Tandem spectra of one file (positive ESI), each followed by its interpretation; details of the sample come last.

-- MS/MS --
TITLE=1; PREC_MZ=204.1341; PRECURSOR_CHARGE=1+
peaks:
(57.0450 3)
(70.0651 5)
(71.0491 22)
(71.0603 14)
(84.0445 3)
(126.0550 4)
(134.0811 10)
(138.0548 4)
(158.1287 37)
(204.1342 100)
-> C8H18N3O3+; most likely C8H17N3O3 as [M+H]+. No structure assigned. Retention 1.1 min.
Fragment ions: 204.1342: C8H18N3O3+ precursor; 158.1287: C7H16N3O+ loss of CH2O2; 134.0811: C5H12NO3+ loss of C3H6N2; 126.0550: C6H8NO2+ loss of C2H10N2O; 84.0445: C4H6NO+; 71.0603: C3H7N2+; 71.0491: C4H7O+; 70.0651: C4H8N+; 57.0450: C2H5N2+
Possible structures for C8H17N3O3 [M+H]+ (probability): CN=C(NC)NCCCC(O)C(=O)O (in silico), p=0.22; other, p=0.78

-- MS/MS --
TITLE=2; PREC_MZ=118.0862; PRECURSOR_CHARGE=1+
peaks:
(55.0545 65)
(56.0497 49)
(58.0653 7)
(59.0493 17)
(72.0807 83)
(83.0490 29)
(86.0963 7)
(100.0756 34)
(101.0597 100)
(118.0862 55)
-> Ion formula C5H12NO2+; adduct and structure open. Class: Fatty Acyls. Retention 1.1 min.
Fragment ions: 118.0862: C5H12NO2+ precursor; 101.0597: C5H9O2+ loss of NH3; 100.0756: C5H10NO+ loss of H2O; 83.0490: C5H7O+ loss of H2O + NH3; 72.0807: C4H10N+ loss of CH2O2; 59.0493: C3H7O+ loss of C2H5NO; 58.0653: C3H8N+ loss of C2H4O2; 56.0497: C3H6N+ loss of C2H6O2; 55.0545: C4H7+ loss of CH5NO2

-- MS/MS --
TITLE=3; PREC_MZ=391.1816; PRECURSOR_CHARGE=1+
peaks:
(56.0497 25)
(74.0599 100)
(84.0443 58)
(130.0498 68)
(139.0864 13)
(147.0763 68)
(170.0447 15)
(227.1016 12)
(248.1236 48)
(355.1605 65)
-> C15H27N4O8+; most likely C15H26N4O8 as [M+H]+. No structure assigned. Retention 1.1 min.
Fragment ions: 355.1605: C15H23N4O6+ loss of 2 H2O; 248.1236: C9H18N3O5+; 227.1016: C10H15N2O4+; 170.0447: C7H8NO4+; 147.0763: C5H11N2O3+; 139.0864: C7H11N2O+; 130.0498: C5H8NO3+; 84.0443: C4H6NO+; 74.0599: C3H8NO+; 56.0497: C3H6N+

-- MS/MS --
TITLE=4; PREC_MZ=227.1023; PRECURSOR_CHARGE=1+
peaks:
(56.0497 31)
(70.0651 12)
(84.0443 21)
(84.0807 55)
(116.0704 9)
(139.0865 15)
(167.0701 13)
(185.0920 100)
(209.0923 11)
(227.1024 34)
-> Ion formula C10H15N2O4+; adduct and structure open. Retention 1.1 min.
Fragment ions: 227.1024: C10H15N2O4+ precursor; 209.0923: C10H13N2O3+ loss of H2O; 185.0920: C8H13N2O3+ loss of C2H2O; 167.0701: C9H11O3+ loss of CH4N2O; 139.0865: C7H11N2O+ loss of C3H4O3; 116.0704: C5H10NO2+; 84.0807: C5H10N+; 84.0443: C4H6NO+; 70.0651: C4H8N+; 56.0497: C3H6N+

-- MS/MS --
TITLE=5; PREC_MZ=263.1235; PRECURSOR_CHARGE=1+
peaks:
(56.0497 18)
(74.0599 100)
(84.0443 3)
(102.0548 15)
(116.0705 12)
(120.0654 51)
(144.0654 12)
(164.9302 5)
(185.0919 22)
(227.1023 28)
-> C10H19N2O6+; most likely C10H18N2O6 as [M+H]+. No structure assigned. Class: Carboxylic acids and derivatives. Retention 1.2 min.
Fragment ions: 227.1023: C10H15N2O4+ loss of 2 H2O; 185.0919: C8H13N2O3+ loss of C2H6O3; 144.0654: C6H10NO3+; 120.0654: C4H10NO3+; 116.0705: C5H10NO2+; 102.0548: C4H8NO2+; 74.0599: C3H8NO+; 56.0497: C3H6N+
Possible structures for C10H18N2O6 [M+H]+ (probability): CC(=O)NC(C(=O)NC(C(=O)O)C(C)O)C(C)O (in silico), p=0.11; other, p=0.89

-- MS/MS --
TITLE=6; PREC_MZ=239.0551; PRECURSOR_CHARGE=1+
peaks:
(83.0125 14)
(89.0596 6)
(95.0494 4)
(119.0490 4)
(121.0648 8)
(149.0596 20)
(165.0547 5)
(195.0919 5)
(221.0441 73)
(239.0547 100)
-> C11H11O6+; most likely C11H10O6 as [M+H]+. No structure assigned. Retention 3.8 min.
Fragment ions: 239.0547: C11H11O6+ precursor; 221.0441: C11H9O5+ loss of H2O; 165.0547: C9H9O3+ loss of C2H2O3; 149.0596: C9H9O2+ loss of C2H2O4; 121.0648: C8H9O+; 119.0490: C8H7O+; 95.0494: C6H7O+; 83.0125: C4H3O2+

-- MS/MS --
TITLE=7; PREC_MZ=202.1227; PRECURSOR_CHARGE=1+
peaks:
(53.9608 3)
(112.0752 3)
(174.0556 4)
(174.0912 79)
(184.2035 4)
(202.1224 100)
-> C13H16NO+; most likely C13H15NO as [M+H]+. No structure assigned. Retention 4.4 min.
Fragment ions: 202.1224: C13H16NO+ precursor; 174.0912: C11H12NO+ loss of C2H4; 112.0752: C6H10NO+ loss of C7H6
Possible structures for C13H15NO [M+H]+ (probability): 6-ethoxy-2,4-dimethylquinoline, CCOc1ccc2nc(C)cc(C)c2c1, p=0.30; 2-ethoxy-4,8-dimethylquinoline, CCOc1cc(C)c2cccc(C)c2n1, p=0.16; 3-ethoxy-1,8-dimethylisoquinoline, CCOc1cc2cccc(C)c2c(C)n1, p=0.05; other, p=0.49

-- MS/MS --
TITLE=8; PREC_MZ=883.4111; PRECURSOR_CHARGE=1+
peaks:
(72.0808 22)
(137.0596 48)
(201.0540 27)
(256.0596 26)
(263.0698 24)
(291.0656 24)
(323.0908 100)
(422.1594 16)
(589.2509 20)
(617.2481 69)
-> Not annotated. Retention 4.9 min.

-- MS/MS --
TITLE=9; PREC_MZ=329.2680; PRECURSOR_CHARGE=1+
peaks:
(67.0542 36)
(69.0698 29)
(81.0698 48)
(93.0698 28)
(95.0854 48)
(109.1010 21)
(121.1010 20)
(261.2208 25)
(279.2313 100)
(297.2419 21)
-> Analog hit: FA 18:1;O methyl ester | [M+H-H2O]+ | delta +34.0055 | +H2O2. (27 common, 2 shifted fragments) That gives C19H37O4+. The scaffold is a hypothesis. Retention 6.8 min.
Fragment ions: 297.2419: C18H33O3+ loss of CH4O; 279.2313: C18H31O2+ loss of CH6O2; 121.1010: C9H13+; 109.1010: C8H13+; 95.0854: C7H11+; 93.0698: C7H9+; 81.0698: C6H9+; 69.0698: C5H9+; 67.0542: C5H7+

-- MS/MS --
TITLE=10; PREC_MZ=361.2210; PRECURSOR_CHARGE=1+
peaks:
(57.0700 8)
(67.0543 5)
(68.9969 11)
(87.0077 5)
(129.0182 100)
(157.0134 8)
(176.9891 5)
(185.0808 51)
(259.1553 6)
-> Tributyl citrate, C18H32O7, [M+H]+, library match (level 2). SMILES CCCCOC(=O)CC(O)(CC(=O)OCCCC)C(=O)OCCCC. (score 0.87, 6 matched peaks). Retention 7.3 min.
Fragment ions: 185.0808: C9H13O4+; 157.0134: C6H5O5+; 129.0182: C5H5O4+; 87.0077: C3H3O3+; 68.9969: C3HO2+; 57.0700: C4H9+ (*CCCC)

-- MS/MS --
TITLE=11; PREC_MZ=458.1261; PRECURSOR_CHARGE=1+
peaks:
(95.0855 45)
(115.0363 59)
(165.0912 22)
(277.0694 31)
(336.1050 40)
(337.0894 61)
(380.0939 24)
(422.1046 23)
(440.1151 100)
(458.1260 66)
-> C17H25NNaO12+; most likely C17H25NO12 as [M+Na]+. No structure assigned. Another ion of the same compound would help confirm this. Retention 8.5 min.
Fragment ions: 458.1260: C17H25NNaO12+ precursor; 440.1151: C17H23NNaO11+ loss of H2O; 380.0939: C15H19NNaO9+ loss of C2H6O3; 337.0894: C14H18NaO8+; 336.1050: C14H19NNaO7+; 277.0694: C14H13O6+; 165.0912: C10H13O2+; 115.0363: C3H8NaO3+; 95.0855: C7H11+

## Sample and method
Species: Mus musculus
MS platform: Q Exactive
Extract: 70% methanol
Material: feces
Genotype: heterozygous Baat knockout
Title: BAAT knockout mouse metabolome
